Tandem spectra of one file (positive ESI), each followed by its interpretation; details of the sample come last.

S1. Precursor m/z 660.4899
55.0547 = 27 C4H7+; 57.0704 = 31 C4H9+; 59.0496 = 76 C3H7O+; 69.0702 = 7 C5H9+; 73.0650 = 8 C4H9O+; 83.0857 = 12 C6H11+; 87.0442 = 8 C4H7O2+; 87.0805 = 7 C5H11O+; 89.0598 = 100 C4H9O2+; 101.0600 = 7 C5H9O2+;
101.0964 = 39 C6H13O+; 103.0755 = 22 C5H11O2+; 117.0909 = 5 C6H13O2+; 131.1070 = 17 C7H15O2+; 133.0862 = 9 C6H13O3+; 145.1225 = 39 C8H17O2+; 147.1013 = 7 C7H15O3+; 159.1381 = 40 C9H19O2+; 203.1646 = 17 C11H23O3+; 217.1799 = 6 C12H25O3+;
271.2449 = 6; 402.0883 = 6
C32H70NO12+; most likely C32H66O12 as [M+NH4]+. No structure assigned. Confidence 0.97. RT = 4.8 min

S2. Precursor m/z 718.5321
55.0548 = 12 C4H7+; 57.0704 = 22 C4H9+; 59.0496 = 100 C3H7O+; 83.0856 = 6 C6H11+; 87.0442 = 6 C4H7O2+; 87.0806 = 13 C5H11O+; 89.0598 = 51 C4H9O2+; 90.0633 = 4; 91.8916 = 9; 101.0598 = 8 C5H9O2+;
101.0962 = 30 C6H13O+; 103.0755 = 36 C5H11O2+; 115.1121 = 10 C7H15O+; 131.1070 = 15 C7H15O2+; 133.0862 = 7 C6H13O3+; 145.1227 = 16 C8H17O2+; 147.1017 = 8 C7H15O3+; 159.1379 = 31 C9H19O2+; 189.1487 = 5 C10H21O3+; 203.1647 = 11 C11H23O3+;
240.2751 = 4; 433.9492 = 4
C35H76NO13+; most likely C35H72O13 as [M+NH4]+. No structure assigned. Confidence 0.95. RT = 5.0 min

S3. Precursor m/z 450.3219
59.0496 = 10 C3H7O+; 64.9778 = 17; 76.0396 = 37 C2H6NO2+; 85.0652 = 11 C5H9O+; 90.9766 = 13; 91.8916 = 21; 95.0854 = 12 C7H11+; 133.1016 = 13 C10H13+; 147.1169 = 10 C11H15+; 149.1322 = 17 C11H17+;
158.0813 = 22 C7H12NO3+; 159.1169 = 13 C12H15+; 161.1326 = 17 C12H17+; 175.1485 = 12 C13H19+; 201.1643 = 19 C15H21+; 215.1794 = 17 C16H23+; 246.9459 = 14; 321.2568 = 20; 339.2686 = 31 C24H35O+; 340.2713 = 10;
414.2998 = 100 C26H40NO3+ (2 H2O lost); 415.3051 = 33
Glycoursodeoxycholic acid, CC(CCC(=O)NCC(=O)O)C1CCC2C3C(O)CC4CC(O)CCC4(C)C3CCC12C or a close isomer (C26H43NO5, [M+H]+). Confidence 0.97. RT = 4.4 min.
Structure candidates for C26H43NO5 [M+H]+, most likely first: Glycoursodeoxycholic acid, CC(CCC(=O)NCC(=O)O)C1CCC2C3C(O)CC4CC(O)CCC4(C)C3CCC12C 0.39; glycodeoxycholic acid, CC(CCC(=O)NCC(=O)O)C1CCC2C3CCC4CC(O)CCC4(C)C3CC(O)C12C 0.06; Glycohyodeoxycholic acid, CC(CCC(=O)NCC(=O)O)C1CCC2C3CC(O)C4CC(O)CCC4(C)C3CCC12C 0.05; not listed 0.50

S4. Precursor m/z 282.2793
55.0548 = 17 C4H7+; 57.0704 = 16 C4H9+; 60.0449 = 26 C2H6NO+; 69.0702 = 33 C5H9+; 71.0859 = 15 C5H11+; 80.9479 = 12; 81.0700 = 6 C6H9+; 83.0857 = 27 C6H11+; 85.1014 = 8 C6H13+; 90.9768 = 10;
91.8900 = 9; 91.8926 = 14; 95.0856 = 7 C7H11+; 97.1012 = 30 C7H13+; 111.1170 = 11 C8H15+; 135.0446 = 8; 154.1779 = 8; 201.0552 = 14; 218.8084 = 6; 225.1026 = 8;
240.2686 = 29 C16H34N+ (C2H2O lost); 282.2792 = 100 precursor
Ion formula C18H36NO+; adduct and structure open. May be an in-source fragment. Confidence 1.00. RT = 4.9 min

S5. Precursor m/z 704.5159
55.0548 = 19 C4H7+; 57.0704 = 31 C4H9+; 59.0497 = 100 C3H7O+; 83.0858 = 13 C6H11+; 87.0442 = 11 C4H7O2+; 87.0806 = 19 C5H11O+; 89.0598 = 97 C4H9O2+; 91.8914 = 8; 101.0599 = 11 C5H9O2+; 101.0963 = 33 C6H13O+;
103.0754 = 40 C5H11O2+; 117.0911 = 7 C6H13O2+; 131.1071 = 15 C7H15O2+; 133.0863 = 18 C6H13O3+; 145.1225 = 25 C8H17O2+; 147.1020 = 11 C7H15O3+; 159.1383 = 36 C9H19O2+; 203.1650 = 13 C11H23O3+; 218.1621 = 7; 240.9913 = 8;
307.7331 = 7; 549.4456 = 7
C34H74NO13+; most likely C34H70O13 as [M+NH4]+. No structure assigned. Likely class: Organooxygen compounds. Confidence 0.94. RT = 4.8 min

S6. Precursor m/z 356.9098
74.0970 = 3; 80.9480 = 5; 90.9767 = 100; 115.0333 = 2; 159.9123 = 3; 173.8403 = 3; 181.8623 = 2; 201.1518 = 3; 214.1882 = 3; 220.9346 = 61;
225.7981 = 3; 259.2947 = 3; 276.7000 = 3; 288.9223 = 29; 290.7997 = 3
Unassigned. RT = 4.5 min

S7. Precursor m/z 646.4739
55.0547 = 12 C4H7+; 57.0704 = 20 C4H9+; 59.0496 = 50 C3H7O+; 73.0651 = 7 C4H9O+; 83.0857 = 7 C6H11+; 87.0443 = 9 C4H7O2+; 87.0806 = 11 C5H11O+; 89.0598 = 100 C4H9O2+; 101.0598 = 6 C5H9O2+; 101.0961 = 29 C6H13O+;
103.0756 = 10 C5H11O2+; 118.0250 = 6; 131.1070 = 12 C7H15O2+; 133.0862 = 11 C6H13O3+; 145.1226 = 31 C8H17O2+; 159.1380 = 17 C9H19O2+; 189.1485 = 5 C10H21O3+; 202.2262 = 5; 203.1647 = 9 C11H23O3+; 523.5096 = 6;
528.4738 = 6; 626.5195 = 6
C31H68NO12+; most likely C31H64O12 as [M+NH4]+. No structure assigned. Likely class: Organooxygen compounds. Confidence 0.98. RT = 4.5 min

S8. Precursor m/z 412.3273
55.0548 = 8 C4H7+; 57.0704 = 19 C4H9+; 59.0496 = 100 C3H7O+; 69.0702 = 4 C5H9+; 76.0396 = 5; 83.0856 = 5 C6H11+; 87.0804 = 6 C5H11O+; 89.0597 = 17 C4H9O2+; 90.9768 = 7; 101.0962 = 11 C6H13O+;
103.0755 = 23 C5H11O2+; 111.9744 = 3; 115.1121 = 8 C7H15O+; 145.1225 = 9 C8H17O2+; 147.1020 = 7 C7H15O3+; 159.1379 = 23 C9H19O2+; 160.1416 = 3; 199.8306 = 4; 203.1644 = 8 C11H23O3+; 265.7090 = 3;
332.2223 = 4; 350.4162 = 4
C20H46NO7+; most likely C20H42O7 as [M+NH4]+. No structure assigned. Likely class: Organooxygen compounds. Confidence 0.96. RT = 4.4 min

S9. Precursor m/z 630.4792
55.0547 = 4 C4H7+; 57.0704 = 12 C4H9+; 59.0496 = 100 C3H7O+; 69.0702 = 4; 87.0806 = 9 C5H11O+; 89.0598 = 19 C4H9O2+; 90.9769 = 4; 101.0961 = 6 C6H13O+; 103.0755 = 22 C5H11O2+; 115.1120 = 6 C7H15O+;
137.0503 = 3; 145.1227 = 4 C8H17O2+; 159.1380 = 21 C9H19O2+; 173.1540 = 7 C10H21O2+; 180.0010 = 4; 213.2730 = 4; 217.1793 = 5 C12H25O3+; 260.1772 = 4; 260.8511 = 4; 272.7541 = 4;
296.1641 = 3; 308.7398 = 3
C31H68NO11+; most likely C31H64O11 as [M+NH4]+. No structure assigned. Confidence 0.94. RT = 5.2 min

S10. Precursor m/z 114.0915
55.0548 = 13 C4H7+ (C2H5NO lost); 58.0656 = 14 C3H8N+ (C3H4O lost); 67.0295 = 3; 68.0499 = 3; 69.0451 = 7; 70.0655 = 21 C4H8N+ (C2H4O lost); 71.0294 = 25; 72.0283 = 4; 72.0811 = 100 C4H10N+ (C2H2O lost); 72.9375 = 5;
73.0400 = 2; 73.0763 = 3; 74.0967 = 20; 79.0544 = 4; 80.0346 = 5; 85.0761 = 6; 86.0602 = 6 C4H8NO+ (C2H4 lost); 96.0808 = 16 C6H10N+ (H2O lost); 98.0965 = 6; 114.0916 = 54 precursor
Ion formula C6H12NO+; adduct and structure open. Confidence 1.00. RT = 5.1 min

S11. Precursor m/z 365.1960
69.0702 = 16 C5H9+; 80.9481 = 7; 90.9767 = 22; 91.8916 = 7; 155.0339 = 22 C7H7O4+; 167.0341 = 53 C8H7O4+; 179.0703 = 6 C10H11O3+; 203.0710 = 5 C12H11O3+; 207.0655 = 61 C11H11O4+; 208.0687 = 5;
221.0810 = 45 C12H13O4+; 222.0838 = 6; 223.0602 = 100 C11H11O5+; 223.0966 = 55 C12H15O4+; 224.0633 = 15; 225.0759 = 92 C11H13O5+; 226.0796 = 10; 241.0708 = 55 C11H13O6+; 242.0741 = 6; 279.1226 = 6 C15H19O5+ (C5H10O lost);
281.1387 = 18 C15H21O5+ (C5H8O lost); 309.1334 = 6 C16H21O6+ (C4H8 lost)
C20H29O6+; most likely C20H28O6 as [M+H]+. No structure assigned. Confidence 0.93. RT = 4.9 min.
Structure candidates for C20H28O6 [M+H]+, most likely first: CC(C)=CCC1(O)C(=O)C(C(=O)C(C)C)=C(O)C2=C1OC(C(C)(C)O)C2 0.13; CC(C)=CCC1(O)C(=O)C(C(=O)C(C)C)=C(O)C2=C1OC(C)(C)C(O)C2 0.06; CC(C)=CCC1=C2OC(C(C)(C)O)CC2(O)C(=O)C(C(=O)C(C)C)=C1O (in silico) 0.03; not listed 0.78

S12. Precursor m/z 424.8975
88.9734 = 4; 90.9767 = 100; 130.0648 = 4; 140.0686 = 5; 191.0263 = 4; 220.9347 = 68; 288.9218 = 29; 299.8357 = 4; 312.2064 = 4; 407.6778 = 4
Unknown. RT = 4.6 min

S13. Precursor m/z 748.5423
55.0547 = 15 C4H7+; 57.0704 = 19 C4H9+; 59.0496 = 38 C3H7O+; 83.0856 = 8 C6H11+; 87.0442 = 9 C4H7O2+; 87.0807 = 9 C5H11O+; 89.0598 = 100 C4H9O2+; 101.0961 = 33 C6H13O+; 102.0997 = 9; 103.0753 = 10 C5H11O2+;
131.1070 = 12 C7H15O2+; 133.0864 = 7 C6H13O3+; 145.1224 = 26 C8H17O2+; 159.1383 = 8 C9H19O2+; 189.1493 = 7 C10H21O3+; 203.1643 = 8 C11H23O3+; 213.2009 = 7; 335.9147 = 8; 360.2536 = 8 C22H34NO3+; 464.5644 = 7;
527.8771 = 9; 575.5187 = 7
C36H78NO14+; most likely C36H74O14 as [M+NH4]+. No structure assigned. Confidence 0.92. RT = 4.7 min

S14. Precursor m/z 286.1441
69.0702 = 3 C5H9+; 84.0809 = 4 C5H10N+ tetrahydropyridinium (piperidine type); 86.0965 = 4 C5H12N+ (*N1CCCCC1); 112.0758 = 6 C6H10NO+ (*C(=O)N1CCCCC1); 115.0543 = 3 C9H7+; 135.0443 = 18 C8H7O2+; 143.0494 = 4 C10H7O+; 171.0442 = 5 C11H7O2+; 173.0600 = 3 C11H9O2+ (*C=CC=Cc1ccc2c(c1)OCO2); 201.0550 = 100 C12H9O3+ (*C(=O)C=CC=Cc1ccc2c(c1)OCO2);
202.0584 = 13; 286.1439 = 73 precursor
Neutral formula C17H19NO3 ([M+H]+); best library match Piperine, SMILES O=C(C=CC=Cc1ccc2c(c1)OCO2)N1CCCCC1. RT = 4.6 min

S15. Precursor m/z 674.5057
55.0547 = 13 C4H7+; 57.0703 = 25 C4H9+; 59.0496 = 100 C3H7O+; 69.0702 = 5 C5H9+; 83.0856 = 9 C6H11+; 87.0441 = 8 C4H7O2+; 87.0805 = 19 C5H11O+; 89.0597 = 49 C4H9O2+; 101.0598 = 8 C5H9O2+; 101.0962 = 27 C6H13O+;
103.0754 = 38 C5H11O2+; 115.1119 = 10 C7H15O+; 131.1069 = 8 C7H15O2+; 133.0865 = 5 C6H13O3+; 145.1225 = 15 C8H17O2+; 147.1018 = 6 C7H15O3+; 159.1380 = 33 C9H19O2+; 161.1169 = 4; 203.1645 = 9 C11H23O3+; 474.2439 = 3;
496.0361 = 4; 518.1335 = 4
C33H72NO12+; most likely C33H68O12 as [M+NH4]+. No structure assigned. Confidence 0.91. RT = 5.1 min

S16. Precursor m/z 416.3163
76.0396 = 100 C2H6NO2+; 81.0700 = 12 C6H9+; 85.0650 = 15 C5H9O+; 90.9767 = 9; 93.0700 = 9 C7H9+; 95.0856 = 11 C7H11+; 107.0857 = 10 C8H11+; 109.1014 = 6 C8H13+; 121.1013 = 6 C9H13+; 135.1172 = 11 C10H15+;
149.1328 = 7 C11H17+; 159.1167 = 10 C12H15+; 161.1324 = 6 C12H17+; 175.1479 = 5 C13H19+; 187.1486 = 6 C14H19+; 201.1643 = 5 C15H21+; 213.1640 = 8 C16H21+; 215.1798 = 7 C16H23+; 227.1793 = 6 C17H23+; 323.2734 = 22 C24H35+ (C2H7NO3 lost);
341.2847 = 19 C24H37O+ (C2H5NO2 lost); 416.3149 = 17 precursor
Ion formula C26H42NO3+; adduct and structure open. Confidence 1.00. RT = 4.3 min

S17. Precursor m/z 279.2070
57.0704 = 2; 64.9778 = 3; 73.0399 = 3; 80.9481 = 28; 82.9450 = 8; 90.9768 = 9; 149.0239 = 2; 163.1117 = 8 C11H15O+; 207.0652 = 4; 216.9508 = 3;
219.0575 = 3; 219.1745 = 100 C15H23O+ (CH4N2O lost); 220.1779 = 16; 225.0762 = 13; 225.1023 = 3
C16H27N2O2+; most likely C16H26N2O2 as [M+H]+. No structure assigned. Confidence 0.98. RT = 5.2 min.
Structure candidates for C16H26N2O2 [M+H]+, most likely first: (3,5-ditert-butyl-4-hydroxyphenyl)methylurea, CC(C)(C)c1cc(CNC(N)=O)cc(C(C)(C)C)c1O 0.30; CN(Cc1cc(C(C)(C)C)c(O)c(C(C)(C)C)c1)N=O (in silico) 0.09; not listed 0.61

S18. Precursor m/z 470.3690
57.0704 = 19 C4H9+; 59.0496 = 100 C3H7O+; 87.0442 = 4; 89.0598 = 32 C4H9O2+; 90.9767 = 8; 91.8925 = 8; 101.0599 = 4; 101.0964 = 5 C6H13O+; 103.0755 = 13 C5H11O2+; 115.1119 = 14 C7H15O+;
117.0911 = 4 C6H13O2+; 133.0863 = 13 C6H13O3+; 145.1225 = 4 C8H17O2+; 147.1021 = 5 C7H15O3+; 159.1381 = 11 C9H19O2+; 173.1540 = 9 C10H21O2+; 205.1435 = 4 C10H21O4+; 220.9345 = 4; 297.1283 = 3; 319.9685 = 3;
423.7409 = 3; 443.3165 = 4
C23H52NO8+; most likely C23H48O8 as [M+NH4]+. No structure assigned. Confidence 0.96. RT = 4.7 min.
Structure candidates for C23H48O8 [M+NH4]+, most likely first: CCCCOCCCOCCOCCOCCOCCOCCOCCOCCCC (in silico) 0.08; CCCCCOCCOCCOCCOCCOCCOCCOCCOCCCC 0.04; not listed 0.88

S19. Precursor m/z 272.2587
57.0704 = 2; 62.9821 = 2; 86.0601 = 5 C4H8NO+; 90.9767 = 10; 100.0758 = 12 C5H10NO+; 254.2114 = 3; 254.2479 = 100 C16H32NO+ (H2O lost); 255.2513 = 19; 256.2633 = 2; 272.2585 = 33 precursor
C16H34NO2+; most likely C16H33NO2 as [M+H]+. No structure assigned. Confidence 0.80. RT = 4.4 min.
Structure candidates for C16H33NO2 [M+H]+, most likely first: CCCCCCCCCCCCN1CCOC(O)C1 (in silico) 0.11; not listed 0.89

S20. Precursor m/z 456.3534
55.0548 = 32 C4H7+; 57.0704 = 29 C4H9+; 59.0497 = 100 C3H7O+; 64.9778 = 6; 83.0857 = 10 C6H11+; 87.0442 = 9 C4H7O2+; 87.0806 = 13 C5H11O+; 89.0598 = 88 C4H9O2+; 101.0599 = 14 C5H9O2+; 101.0963 = 41 C6H13O+;
103.0755 = 37 C5H11O2+; 131.1069 = 11 C7H15O2+; 133.0862 = 8 C6H13O3+; 145.1228 = 29 C8H17O2+; 147.1019 = 11 C7H15O3+; 159.1380 = 51 C9H19O2+; 160.1416 = 6; 203.1646 = 12 C11H23O3+; 282.1325 = 6; 353.8867 = 6;
388.8965 = 6; 453.2185 = 6
C22H50NO8+; most likely C22H46O8 as [M+NH4]+. No structure assigned. Confidence 0.96. RT = 4.4 min

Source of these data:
Source: Homo sapiens
Acquired on: Q Exactive
Study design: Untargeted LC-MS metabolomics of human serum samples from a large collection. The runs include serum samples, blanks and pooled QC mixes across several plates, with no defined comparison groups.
Sample metadata: material: serum
Data set: U19 T1000 Serum Untargeted Metabolomics
